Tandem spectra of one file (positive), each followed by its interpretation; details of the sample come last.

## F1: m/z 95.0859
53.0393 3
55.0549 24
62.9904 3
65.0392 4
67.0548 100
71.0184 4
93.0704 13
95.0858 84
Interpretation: Ion formula C7H11+; adduct and structure open. Confidence 1.00. RT = 0.2 min.
Possible structures for C7H12O [M+H-H2O]+ (probability): 2E,4Z-Heptadien-1-ol, CCC=CC=CCO, p=0.13 | other, p=0.87
Peaks: m/z 55.0549 C4H7+ (C3H4 lost) | m/z 65.0392 C5H5+ (C2H6 lost) | m/z 67.0548 C5H7+ (C2H4 lost) | m/z 95.0858 C7H11+ (precursor)

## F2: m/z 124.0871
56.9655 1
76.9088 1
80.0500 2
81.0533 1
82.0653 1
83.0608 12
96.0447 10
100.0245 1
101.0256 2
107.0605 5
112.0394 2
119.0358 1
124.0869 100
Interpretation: Ion formula C6H10N3+; adduct and structure open. Likely class: Diazines. Confidence 1.00. RT = 2.3 min.
Peaks: m/z 80.0500 C5H6N+ (CH4N2 lost) | m/z 82.0653 C5H8N+ (CH2N2 lost) | m/z 83.0608 C4H7N2+ (C2H3N lost) | m/z 107.0605 C6H7N2+ (NH3 lost) | m/z 124.0869 C6H10N3+ (precursor)

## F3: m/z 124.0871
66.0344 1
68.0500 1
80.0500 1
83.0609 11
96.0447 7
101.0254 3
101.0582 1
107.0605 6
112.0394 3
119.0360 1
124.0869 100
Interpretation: Ion formula C6H10N3+; adduct and structure open. Likely class: Diazines. Confidence 1.00. RT = 3.1 min.
Peaks: m/z 66.0344 C4H4N+ (C2H6N2 lost) | m/z 68.0500 C4H6N+ (C2H4N2 lost) | m/z 80.0500 C5H6N+ (CH4N2 lost) | m/z 83.0609 C4H7N2+ (C2H3N lost) | m/z 107.0605 C6H7N2+ (NH3 lost) | m/z 124.0869 C6H10N3+ (precursor)

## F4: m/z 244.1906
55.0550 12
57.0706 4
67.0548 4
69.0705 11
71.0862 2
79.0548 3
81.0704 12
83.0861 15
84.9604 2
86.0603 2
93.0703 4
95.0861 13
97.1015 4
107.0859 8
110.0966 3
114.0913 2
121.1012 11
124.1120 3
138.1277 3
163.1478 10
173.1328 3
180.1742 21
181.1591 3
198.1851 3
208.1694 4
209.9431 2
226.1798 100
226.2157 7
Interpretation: C13H26NO3+; most likely C13H25NO3 as [M+H]+. No structure assigned. Likely class: Fatty Acyls. Confidence 0.97. RT = 4.5 min.
Possible structures for C13H25NO3 [M+H]+ (probability): 13-amino-13-oxotridecanoic acid, NC(=O)CCCCCCCCCCCC(=O)O (in silico), p=0.21 | other, p=0.79
Peaks: m/z 55.0550 C4H7+ | m/z 57.0706 C4H9+ | m/z 69.0705 C5H9+ | m/z 81.0704 C6H9+ | m/z 83.0861 C6H11+ | m/z 95.0861 C7H11+ | m/z 97.1015 C7H13+ | m/z 107.0859 C8H11+ | m/z 121.1012 C9H13+ | m/z 163.1478 C12H19+ (CH7NO3 lost) | m/z 180.1742 C12H22N+ (CH2O2 + H2O lost) | m/z 226.1798 C13H24NO2+ (H2O lost)

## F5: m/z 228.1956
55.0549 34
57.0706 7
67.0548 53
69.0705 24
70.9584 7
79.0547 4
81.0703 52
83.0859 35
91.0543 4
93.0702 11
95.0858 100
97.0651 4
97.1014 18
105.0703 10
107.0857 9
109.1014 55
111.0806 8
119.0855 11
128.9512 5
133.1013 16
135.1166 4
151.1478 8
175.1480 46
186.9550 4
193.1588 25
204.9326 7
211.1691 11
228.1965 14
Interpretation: Ion formula C13H26NO2+; adduct and structure open. Confidence 1.00. RT = 4.8 min.
Peaks: m/z 55.0549 C4H7+ | m/z 57.0706 C4H9+ | m/z 67.0548 C5H7+ | m/z 69.0705 C5H9+ | m/z 79.0547 C6H7+ | m/z 81.0703 C6H9+ | m/z 83.0859 C6H11+ | m/z 93.0702 C7H9+ | m/z 95.0858 C7H11+ | m/z 97.0651 C6H9O+ | m/z 97.1014 C7H13+ | m/z 105.0703 C8H9+ | m/z 107.0857 C8H11+ | m/z 109.1014 C8H13+ | m/z 111.0806 C7H11O+ | m/z 119.0855 C9H11+ | m/z 133.1013 C10H13+ (C3H13NO2 lost) | m/z 151.1478 C11H19+ (C2H7NO2 lost) | m/z 175.1480 C13H19+ (2 H2O + NH3 lost) | m/z 193.1588 C13H21O+ (H2O + NH3 lost) | m/z 211.1691 C13H23O2+ (NH3 lost) | m/z 228.1965 C13H26NO2+ (precursor)

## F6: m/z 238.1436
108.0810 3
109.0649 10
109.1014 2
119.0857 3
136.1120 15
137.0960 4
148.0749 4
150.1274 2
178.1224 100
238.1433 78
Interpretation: C13H20NO3+; most likely C13H19NO3 as [M+H]+. No structure assigned. Likely class: Azoles. Confidence 0.88. RT = 4.8 min.
Peaks: m/z 109.0649 C7H9O+ | m/z 136.1120 C9H14N+ | m/z 137.0960 C9H13O+ | m/z 178.1224 C11H16NO+ (C2H4O2 lost) | m/z 238.1433 C13H20NO3+ (precursor)

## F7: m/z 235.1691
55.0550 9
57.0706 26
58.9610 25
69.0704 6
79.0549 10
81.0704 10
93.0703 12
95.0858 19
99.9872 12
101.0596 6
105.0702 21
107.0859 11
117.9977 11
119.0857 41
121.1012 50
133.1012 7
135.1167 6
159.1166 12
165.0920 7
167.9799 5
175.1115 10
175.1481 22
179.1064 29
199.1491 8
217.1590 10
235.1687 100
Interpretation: Ion formula C15H23O2+; adduct and structure open. Confidence 1.00. RT = 5.2 min.
Peaks: m/z 55.0550 C4H7+ | m/z 57.0706 C4H9+ | m/z 69.0704 C5H9+ | m/z 79.0549 C6H7+ | m/z 81.0704 C6H9+ | m/z 93.0703 C7H9+ | m/z 95.0858 C7H11+ | m/z 101.0596 C5H9O2+ | m/z 105.0702 C8H9+ | m/z 107.0859 C8H11+ | m/z 119.0857 C9H11+ | m/z 121.1012 C9H13+ | m/z 133.1012 C10H13+ | m/z 135.1167 C10H15+ | m/z 159.1166 C12H15+ (C3H8O2 lost) | m/z 165.0920 C10H13O2+ (C5H10 lost) | m/z 175.1115 C12H15O+ (C3H8O lost) | m/z 175.1481 C13H19+ (C2H4O2 lost) | m/z 179.1064 C11H15O2+ (C4H8 lost) | m/z 199.1491 C15H19+ (2 H2O lost) | m/z 217.1590 C15H21O+ (H2O lost) | m/z 235.1687 C15H23O2+ (precursor)

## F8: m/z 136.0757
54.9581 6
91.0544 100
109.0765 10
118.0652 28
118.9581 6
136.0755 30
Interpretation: Ion formula C8H10NO+; adduct and structure open. Confidence 1.00. RT = 5.3 min.
Peaks: m/z 91.0544 C7H7+ (CH3NO lost) | m/z 118.0652 C8H8N+ (H2O lost) | m/z 136.0755 C8H10NO+ (precursor)

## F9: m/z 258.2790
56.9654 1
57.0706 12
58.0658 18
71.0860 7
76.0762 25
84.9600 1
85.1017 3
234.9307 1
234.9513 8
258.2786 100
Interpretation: Ion formula C16H36NO+; adduct and structure open. Confidence 1.00. RT = 5.5 min.
Peaks: m/z 57.0706 C4H9+ | m/z 58.0658 C3H8N+ | m/z 71.0860 C5H11+ | m/z 76.0762 C3H10NO+ | m/z 85.1017 C6H13+ | m/z 258.2786 C16H36NO+ (precursor)

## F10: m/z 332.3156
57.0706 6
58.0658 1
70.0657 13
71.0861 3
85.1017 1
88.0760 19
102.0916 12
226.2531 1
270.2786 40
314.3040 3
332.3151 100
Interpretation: C19H42NO3+; most likely C19H41NO3 as [M+H]+. No structure assigned. Likely class: Organonitrogen compounds. Confidence 0.92. RT = 5.6 min.
Possible structures for C19H41NO3 [M+H]+ (probability): CCCCCCCCCCCCCN(CCO)CCOCCO (in silico), p=0.20 | other, p=0.80
Peaks: m/z 57.0706 C4H9+ | m/z 70.0657 C4H8N+ | m/z 71.0861 C5H11+ | m/z 88.0760 C4H10NO+ | m/z 102.0916 C5H12NO+ | m/z 270.2786 C17H36NO+ (C2H6O2 lost) | m/z 332.3151 C19H42NO3+ (precursor)

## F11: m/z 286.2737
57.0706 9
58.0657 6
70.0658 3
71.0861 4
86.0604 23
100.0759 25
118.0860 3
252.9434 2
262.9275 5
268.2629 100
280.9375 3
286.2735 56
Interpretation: C17H36NO2+; most likely C17H35NO2 as [M+H]+. No structure assigned. Confidence 0.90. RT = 5.6 min.
Peaks: m/z 57.0706 C4H9+ | m/z 58.0657 C3H8N+ | m/z 86.0604 C4H8NO+ | m/z 100.0759 C5H10NO+ | m/z 268.2629 C17H34NO+ (H2O lost) | m/z 286.2735 C17H36NO2+ (precursor)

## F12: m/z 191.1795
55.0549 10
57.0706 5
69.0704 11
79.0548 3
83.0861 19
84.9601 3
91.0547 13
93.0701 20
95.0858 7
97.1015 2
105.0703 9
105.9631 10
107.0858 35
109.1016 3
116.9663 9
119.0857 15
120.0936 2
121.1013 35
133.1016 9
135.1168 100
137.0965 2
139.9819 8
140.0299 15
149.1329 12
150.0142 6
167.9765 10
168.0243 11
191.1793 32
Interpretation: Ion formula C14H23+; adduct and structure open. Confidence 1.00. RT = 5.7 min.
Peaks: m/z 55.0549 C4H7+ | m/z 57.0706 C4H9+ | m/z 69.0704 C5H9+ | m/z 83.0861 C6H11+ | m/z 91.0547 C7H7+ | m/z 93.0701 C7H9+ (C7H14 lost) | m/z 95.0858 C7H11+ (C7H12 lost) | m/z 105.0703 C8H9+ (C6H14 lost) | m/z 107.0858 C8H11+ (C6H12 lost) | m/z 119.0857 C9H11+ (C5H12 lost) | m/z 121.1013 C9H13+ (C5H10 lost) | m/z 133.1016 C10H13+ (C4H10 lost) | m/z 135.1168 C10H15+ (C4H8 lost) | m/z 149.1329 C11H17+ (C3H6 lost) | m/z 191.1793 C14H23+ (precursor)

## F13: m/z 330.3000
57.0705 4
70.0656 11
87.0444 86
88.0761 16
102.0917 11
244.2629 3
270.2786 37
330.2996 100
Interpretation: Ion formula C19H40NO3+; adduct and structure open. Confidence 0.98. RT = 5.8 min.
Possible structures for C19H39NO3 [M+H]+ (probability): CCCCCCCCCCCCCN(CCO)CCOC(C)=O (in silico), p=0.14 | other, p=0.86
Peaks: m/z 57.0705 C4H9+ | m/z 70.0656 C4H8N+ | m/z 87.0444 C4H7O2+ | m/z 88.0761 C4H10NO+ | m/z 102.0917 C5H12NO+ | m/z 270.2786 C17H36NO+ (C2H4O2 lost) | m/z 330.2996 C19H40NO3+ (precursor)

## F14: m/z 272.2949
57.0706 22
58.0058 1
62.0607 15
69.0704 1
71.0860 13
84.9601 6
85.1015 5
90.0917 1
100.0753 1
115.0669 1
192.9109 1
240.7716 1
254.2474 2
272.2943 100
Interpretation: Ion formula C17H38NO+; adduct and structure open. Confidence 1.00. RT = 5.8 min.
Peaks: m/z 57.0706 C4H9+ | m/z 62.0607 C2H8NO+ | m/z 69.0704 C5H9+ | m/z 71.0860 C5H11+ | m/z 85.1015 C6H13+ | m/z 90.0917 C4H12NO+ | m/z 272.2943 C17H38NO+ (precursor)

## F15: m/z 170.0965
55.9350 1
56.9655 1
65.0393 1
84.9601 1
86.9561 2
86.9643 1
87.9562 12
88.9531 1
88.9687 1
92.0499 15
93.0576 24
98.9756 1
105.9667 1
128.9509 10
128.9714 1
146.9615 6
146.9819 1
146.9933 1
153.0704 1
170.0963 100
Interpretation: Ion formula C12H12N+; adduct and structure open. Confidence 1.00. RT = 5.8 min.
Peaks: m/z 65.0393 C5H5+ | m/z 92.0499 C6H6N+ (C6H6 lost) | m/z 93.0576 C6H7N+• | m/z 153.0704 C12H9+ (NH3 lost) | m/z 170.0963 C12H12N+ (precursor)

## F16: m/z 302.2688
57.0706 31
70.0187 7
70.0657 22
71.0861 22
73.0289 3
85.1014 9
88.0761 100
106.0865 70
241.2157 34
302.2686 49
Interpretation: C17H36NO3+; most likely C17H35NO3 as [M+H]+. No structure assigned. Likely class: Fatty Acyls. Confidence 0.97. RT = 5.9 min.
Possible structures for C17H35NO3 [M+H]+ (probability): N,N-bis(2-hydroxyethyl)tridecanamide, CCCCCCCCCCCCC(=O)N(CCO)CCO, p=0.16 | other, p=0.84
Peaks: m/z 57.0706 C4H9+ | m/z 70.0657 C4H8N+ | m/z 71.0861 C5H11+ | m/z 85.1014 C6H13+ | m/z 88.0761 C4H10NO+ | m/z 106.0865 C4H12NO2+ | m/z 241.2157 C15H29O2+ (C2H7NO lost) | m/z 302.2686 C17H36NO3+ (precursor)

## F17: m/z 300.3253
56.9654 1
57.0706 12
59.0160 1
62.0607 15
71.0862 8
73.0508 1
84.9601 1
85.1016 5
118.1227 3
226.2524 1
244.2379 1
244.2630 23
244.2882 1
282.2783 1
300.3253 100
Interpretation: C19H42NO+; most likely C19H41NO as [M+H]+. No structure assigned. Likely class: Organonitrogen compounds. Confidence 0.95. RT = 6.0 min.
Peaks: m/z 57.0706 C4H9+ | m/z 62.0607 C2H8NO+ | m/z 71.0862 C5H11+ | m/z 85.1016 C6H13+ | m/z 118.1227 C6H16NO+ | m/z 226.2524 C15H32N+ (C4H10O lost) | m/z 244.2630 C15H34NO+ (C4H8 lost) | m/z 300.3253 C19H42NO+ (precursor)

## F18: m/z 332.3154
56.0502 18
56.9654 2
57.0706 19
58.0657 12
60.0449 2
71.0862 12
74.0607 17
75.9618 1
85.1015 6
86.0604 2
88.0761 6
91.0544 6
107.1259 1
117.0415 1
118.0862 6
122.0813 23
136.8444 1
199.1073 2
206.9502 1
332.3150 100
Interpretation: Ion formula C19H42NO3+; adduct and structure open. Confidence 0.95. RT = 6.1 min.
Possible structures for C19H42NO3 [M]+ (probability): CCCCCCCCCCCCCCC[N+](O)(CCO)CCO (in silico), p=0.15 | other, p=0.85
Peaks: m/z 56.0502 C3H6N+ | m/z 57.0706 C4H9+ | m/z 58.0657 C3H8N+ | m/z 60.0449 C2H6NO+ | m/z 71.0862 C5H11+ | m/z 74.0607 C3H8NO+ | m/z 85.1015 C6H13+ | m/z 86.0604 C4H8NO+ | m/z 88.0761 C4H10NO+ | m/z 91.0544 C7H7+ | m/z 118.0862 C5H12NO2+ | m/z 122.0813 C4H12NO3+ | m/z 332.3150 C19H42NO3+ (precursor)

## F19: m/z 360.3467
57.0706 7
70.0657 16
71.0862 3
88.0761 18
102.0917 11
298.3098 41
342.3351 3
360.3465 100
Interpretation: C21H46NO3+; most likely C21H45NO3 as [M+H]+. No structure assigned. Likely class: Organonitrogen compounds. Confidence 0.99. RT = 6.2 min.
Possible structures for C21H45NO3 [M+H]+ (probability): CCCCCCCCCCCCCCCN(CCO)CCOCCO (in silico), p=0.22 | other, p=0.78
Peaks: m/z 57.0706 C4H9+ | m/z 70.0657 C4H8N+ | m/z 71.0862 C5H11+ | m/z 88.0761 C4H10NO+ | m/z 102.0917 C5H12NO+ | m/z 298.3098 C19H40NO+ (C2H6O2 lost) | m/z 360.3465 C21H46NO3+ (precursor)

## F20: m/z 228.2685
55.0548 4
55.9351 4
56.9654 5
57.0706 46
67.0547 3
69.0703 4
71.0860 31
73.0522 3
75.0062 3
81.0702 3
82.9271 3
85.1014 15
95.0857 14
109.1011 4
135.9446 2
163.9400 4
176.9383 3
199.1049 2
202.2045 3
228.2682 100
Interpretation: Ion formula C15H34N+; adduct and structure open. Likely class: Organonitrogen compounds. Confidence 1.00. RT = 6.3 min.
Peaks: m/z 55.0548 C4H7+ | m/z 57.0706 C4H9+ | m/z 69.0703 C5H9+ | m/z 71.0860 C5H11+ | m/z 85.1014 C6H13+ | m/z 228.2682 C15H34N+ (precursor)

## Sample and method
Mass spectrometer: Q Exactive Plus
Study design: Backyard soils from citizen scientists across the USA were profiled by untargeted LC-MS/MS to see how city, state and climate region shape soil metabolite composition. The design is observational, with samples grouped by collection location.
Sample: state: MO; material: backyard soil; setting: city: Blue Springs; extract: methanol/dichloromethane/ethyl acetate/acetonitrile 1:1:1:1; method: C18 reverse phase, positive mode, Q Exactive Plus
Study: Universtiy of Oklahoma USA soils 2019
